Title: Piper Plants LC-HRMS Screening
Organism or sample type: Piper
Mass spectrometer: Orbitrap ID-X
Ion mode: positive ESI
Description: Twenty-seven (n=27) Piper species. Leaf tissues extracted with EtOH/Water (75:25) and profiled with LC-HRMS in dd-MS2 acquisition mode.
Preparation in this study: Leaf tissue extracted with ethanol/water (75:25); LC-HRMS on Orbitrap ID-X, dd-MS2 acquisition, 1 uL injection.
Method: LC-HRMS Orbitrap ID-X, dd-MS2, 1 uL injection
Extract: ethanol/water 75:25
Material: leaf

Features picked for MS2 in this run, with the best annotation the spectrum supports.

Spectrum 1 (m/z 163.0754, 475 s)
strong: 148.052 [C9H8O2+•],133.028 [C8H5O2+ (loss of C2H6)],132.057 [C9H8O+•],120.057 [C8H8O+•],119.049 [C8H7O+ (loss of C2H4O)],118.041 [C8H6O+•],116.966,105.033 [C7H5O+ (loss of C3H6O)],103.054 [C8H7+ (loss of C2H4O2)],102.046 [C8H6+•],98.955,95.049 [C6H7O+ (loss of C4H4O)],91.054 [C7H7+ (loss of C3H4O2)],89.038 [C7H5+ (loss of C3H6O2)],80.945,80.930,79.054 [C6H7+ (loss of C4H4O2)]
weak: 163.075 [C10H11O2+ (precursor)],147.044 [C9H7O2+ (loss of CH4)],139.982,117.070 [C9H9+ (loss of CH2O2)],117.033 [C8H5O+ (loss of C2H6O)],105.070 [C8H9+ (loss of C2H2O2)],98.940,92.062 [C7H8+•],90.046 [C7H6+•],81.070 [C6H9+ (loss of C4H2O2)],78.046,77.039 [C6H5+ (loss of C4H6O2)]
Result: The ion is C10H11O2+. Possibly formed in the source. (p = 1.00)

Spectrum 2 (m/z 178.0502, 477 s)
strong: 110.024 [C5H4NO2+ (loss of C4H4O)],91.054 [C7H7+ (loss of C2HNO3)],81.033 [C5H5O+ (loss of C4H3NO2)],58.065,55.934,53.039 [C4H5+]
weak: 174.869,119.049 [C8H7O+ (loss of CHNO2)],95.049 [C6H7O+ (loss of C3HNO2)],94.065 [C6H8N+ (loss of C3O3)],82.029 [C4H4NO+ (loss of C5H4O2)],55.018 [C3H3O+]
Result: The ion is C9H8NO3+. (p = 1.00)

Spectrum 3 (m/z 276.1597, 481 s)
strong: 208.884,205.050,191.071 [C11H11O3+ (loss of C5H11N)],190.026,180.889,163.075 [C10H11O2+],98.060 [C5H8NO+],69.070 [C5H9+]
weak: 226.895,200.055,175.040 [C10H7O3+],162.032,147.044 [C9H7O2+],112.075 [C6H10NO+],98.043,70.065 [C4H8N+]
Result: Ion C16H22NO3+, likely [M+H]+ of C16H21NO3; structure open. Class: Cinnamic acids and derivatives. (p = 0.96)
